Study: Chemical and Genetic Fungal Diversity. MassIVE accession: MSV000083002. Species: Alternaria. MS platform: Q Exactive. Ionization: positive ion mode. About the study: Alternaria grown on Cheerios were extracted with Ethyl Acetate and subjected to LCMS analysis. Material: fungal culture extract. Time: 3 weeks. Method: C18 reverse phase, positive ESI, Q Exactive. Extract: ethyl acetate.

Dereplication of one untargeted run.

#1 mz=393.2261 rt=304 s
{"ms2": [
  {"peak_mz": 95.0853, "h": 27, "ann": "C7H11+"},
  {"peak_mz": 107.0853, "h": 27, "ann": "C8H11+"},
  {"peak_mz": 109.1010, "h": 28, "ann": "C8H13+"},
  {"peak_mz": 119.0853, "h": 34, "ann": "C9H11+"},
  {"peak_mz": 123.0437, "h": 39, "ann": "C7H7O2+"},
  {"peak_mz": 139.0387, "h": 84, "ann": "C7H7O3+"},
  {"peak_mz": 153.0542, "h": 100, "ann": "C8H9O3+"},
  {"peak_mz": 201.0906, "h": 26, "ann": "C13H13O2+"},
  {"peak_mz": 203.1424, "h": 27, "ann": "C14H19O+"},
  {"peak_mz": 221.1529, "h": 30, "ann": "C14H21O2+"},
  {"peak_mz": 297.1839, "h": 33, "ann": "C20H25O2+ (C2H8O4 lost)"},
  {"peak_mz": 307.1684, "h": 29, "ann": "C21H23O2+ (CH10O4 lost)"},
  {"peak_mz": 325.1790, "h": 52, "ann": "C21H25O3+ (CH8O3 lost)"},
  {"peak_mz": 337.0056, "h": 25},
  {"peak_mz": 343.1893, "h": 58, "ann": "C21H27O4+ (CH6O2 lost)"},
  {"peak_mz": 357.2049, "h": 30, "ann": "C22H29O4+ (2 H2O lost)"},
  {"peak_mz": 375.2162, "h": 69, "ann": "C22H31O5+ (H2O lost)"},
  {"peak_mz": 393.2251, "h": 44, "ann": "C22H33O6+ precursor"}
]}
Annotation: Composition C22H33O6+; not identified further. Confidence 1.00.

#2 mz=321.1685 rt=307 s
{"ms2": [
  {"peak_mz": 95.0489, "h": 15, "ann": "C6H7O+"},
  {"peak_mz": 121.1009, "h": 21},
  {"peak_mz": 123.0437, "h": 24, "ann": "C7H7O2+"},
  {"peak_mz": 145.0645, "h": 14, "ann": "C10H9O+"},
  {"peak_mz": 145.1009, "h": 25, "ann": "C11H13+"},
  {"peak_mz": 154.0859, "h": 16},
  {"peak_mz": 161.0956, "h": 16, "ann": "C11H13O+"},
  {"peak_mz": 163.1113, "h": 44, "ann": "C11H15O+"},
  {"peak_mz": 175.0750, "h": 18, "ann": "C11H11O2+"},
  {"peak_mz": 177.0542, "h": 82, "ann": "C10H9O3+"},
  {"peak_mz": 181.1218, "h": 25, "ann": "C11H17O2+"},
  {"peak_mz": 213.1269, "h": 100, "ann": "C15H17O+"},
  {"peak_mz": 231.1374, "h": 45, "ann": "C15H19O2+ (C3H6O3 lost)"},
  {"peak_mz": 267.1374, "h": 22, "ann": "C18H19O2+ (3 H2O lost)"},
  {"peak_mz": 280.0495, "h": 18},
  {"peak_mz": 285.1481, "h": 33, "ann": "C18H21O3+ (2 H2O lost)"},
  {"peak_mz": 303.1584, "h": 37, "ann": "C18H23O4+ (H2O lost)"},
  {"peak_mz": 321.1699, "h": 63, "ann": "C18H25O5+ precursor"}
]}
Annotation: Composition C18H25O5+; not identified further. Confidence 1.00.

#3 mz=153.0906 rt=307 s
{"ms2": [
  {"peak_mz": 55.0181, "h": 11, "ann": "C3H3O+ (C6H10O lost)"},
  {"peak_mz": 79.0541, "h": 7, "ann": "C6H7+ (C3H6O2 lost)"},
  {"peak_mz": 81.0697, "h": 4, "ann": "C6H9+ (C3H4O2 lost)"},
  {"peak_mz": 91.0540, "h": 4, "ann": "C7H7+ (C2H6O2 lost)"},
  {"peak_mz": 93.0697, "h": 19, "ann": "C7H9+ (C2H4O2 lost)"},
  {"peak_mz": 97.0282, "h": 14, "ann": "C5H5O2+ (C4H8 lost)"},
  {"peak_mz": 107.0853, "h": 33, "ann": "C8H11+ (CH2O2 lost)"},
  {"peak_mz": 109.0646, "h": 4, "ann": "C7H9O+ (C2H4O lost)"},
  {"peak_mz": 110.0599, "h": 6},
  {"peak_mz": 111.0439, "h": 6, "ann": "C6H7O2+ (C3H6 lost)"},
  {"peak_mz": 111.0802, "h": 44, "ann": "C7H11O+ (C2H2O lost)"},
  {"peak_mz": 112.0391, "h": 5},
  {"peak_mz": 115.0387, "h": 17},
  {"peak_mz": 125.0958, "h": 27, "ann": "C8H13O+ (CO lost)"},
  {"peak_mz": 126.0910, "h": 4},
  {"peak_mz": 135.0801, "h": 41, "ann": "C9H11O+ (H2O lost)"},
  {"peak_mz": 136.0389, "h": 3},
  {"peak_mz": 153.0906, "h": 100, "ann": "C9H13O2+ precursor"}
]}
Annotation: Composition C9H13O2+; not identified further. Confidence 1.00.

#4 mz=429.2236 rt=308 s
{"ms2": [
  {"peak_mz": 85.0282, "h": 4, "ann": "C4H5O2+"},
  {"peak_mz": 109.1008, "h": 2},
  {"peak_mz": 113.0958, "h": 3, "ann": "C7H13O+"},
  {"peak_mz": 119.0853, "h": 3, "ann": "C9H11+"},
  {"peak_mz": 147.1166, "h": 2},
  {"peak_mz": 163.0361, "h": 2},
  {"peak_mz": 167.0676, "h": 3, "ann": "C7H12NaO3+"},
  {"peak_mz": 221.1530, "h": 9, "ann": "C14H21O2+"},
  {"peak_mz": 229.1576, "h": 3, "ann": "C16H21O+"},
  {"peak_mz": 271.1662, "h": 19, "ann": "C16H24NaO2+"},
  {"peak_mz": 272.1697, "h": 2},
  {"peak_mz": 289.1767, "h": 59, "ann": "C16H26NaO3+"},
  {"peak_mz": 290.1801, "h": 6},
  {"peak_mz": 325.1795, "h": 2},
  {"peak_mz": 343.1895, "h": 3, "ann": "C21H27O4+ (C2H7NaO2 lost)"},
  {"peak_mz": 361.2001, "h": 3, "ann": "C21H29O5+ (C2H5NaO lost)"},
  {"peak_mz": 379.2091, "h": 2},
  {"peak_mz": 429.2234, "h": 100, "ann": "C23H34NaO6+ precursor"}
]}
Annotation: Likely formula C23H34O6 ([M+Na]+, ion C23H34NaO6+). Confidence 0.98.

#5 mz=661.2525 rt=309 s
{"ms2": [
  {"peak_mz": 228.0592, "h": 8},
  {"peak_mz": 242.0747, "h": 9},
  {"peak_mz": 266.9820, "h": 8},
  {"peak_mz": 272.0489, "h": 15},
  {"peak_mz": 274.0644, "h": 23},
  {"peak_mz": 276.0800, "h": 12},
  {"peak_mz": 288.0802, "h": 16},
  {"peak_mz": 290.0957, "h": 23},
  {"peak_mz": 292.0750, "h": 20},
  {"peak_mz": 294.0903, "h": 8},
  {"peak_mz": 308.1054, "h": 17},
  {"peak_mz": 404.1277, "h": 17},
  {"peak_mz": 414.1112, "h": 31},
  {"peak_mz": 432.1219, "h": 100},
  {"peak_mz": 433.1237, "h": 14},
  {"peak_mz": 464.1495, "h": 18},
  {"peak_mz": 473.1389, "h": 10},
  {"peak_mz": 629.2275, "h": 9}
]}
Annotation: Unknown.

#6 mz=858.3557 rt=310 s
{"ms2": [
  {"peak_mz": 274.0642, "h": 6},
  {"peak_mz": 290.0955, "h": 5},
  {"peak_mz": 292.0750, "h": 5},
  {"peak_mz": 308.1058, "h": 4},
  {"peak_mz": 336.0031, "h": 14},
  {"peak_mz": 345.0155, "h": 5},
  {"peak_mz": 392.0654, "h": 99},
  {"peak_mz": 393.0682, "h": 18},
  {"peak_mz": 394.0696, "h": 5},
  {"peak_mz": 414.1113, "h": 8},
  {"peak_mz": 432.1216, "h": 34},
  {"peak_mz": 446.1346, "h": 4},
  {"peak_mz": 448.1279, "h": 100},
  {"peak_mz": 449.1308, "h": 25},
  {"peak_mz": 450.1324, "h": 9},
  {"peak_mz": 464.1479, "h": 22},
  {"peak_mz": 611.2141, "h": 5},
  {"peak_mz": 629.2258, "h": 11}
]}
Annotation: No annotation.

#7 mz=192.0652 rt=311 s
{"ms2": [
  {"peak_mz": 174.0546, "h": 77, "ann": "C10H8NO2+ (H2O lost)"},
  {"peak_mz": 175.0580, "h": 4},
  {"peak_mz": 192.0649, "h": 100, "ann": "C10H10NO3+ precursor"}
]}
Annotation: Composition C10H10NO3+; not identified further. Confidence 1.00.

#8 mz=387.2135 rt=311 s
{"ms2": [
  {"peak_mz": 81.0696, "h": 1},
  {"peak_mz": 95.0852, "h": 1},
  {"peak_mz": 105.0697, "h": 1},
  {"peak_mz": 107.0854, "h": 1, "ann": "C8H11+"},
  {"peak_mz": 109.1010, "h": 1},
  {"peak_mz": 123.0438, "h": 1},
  {"peak_mz": 145.1009, "h": 1, "ann": "C11H13+"},
  {"peak_mz": 147.1165, "h": 1, "ann": "C11H15+"},
  {"peak_mz": 157.1009, "h": 1},
  {"peak_mz": 159.1163, "h": 1},
  {"peak_mz": 163.0362, "h": 2, "ann": "C7H8NaO3+"},
  {"peak_mz": 187.1477, "h": 1, "ann": "C14H19+"},
  {"peak_mz": 247.1663, "h": 17, "ann": "C14H24NaO2+"},
  {"peak_mz": 248.1698, "h": 2},
  {"peak_mz": 309.1837, "h": 1, "ann": "C21H25O2+ (H7NaO3 lost)"},
  {"peak_mz": 327.1945, "h": 2, "ann": "C21H27O3+ (H5NaO2 lost)"},
  {"peak_mz": 369.2031, "h": 2, "ann": "C21H30NaO4+ (H2O lost)"},
  {"peak_mz": 387.2132, "h": 100, "ann": "C21H32NaO5+ precursor"}
]}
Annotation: Likely formula C21H32O5 ([M+Na]+, ion C21H32NaO5+). Confidence 0.93.
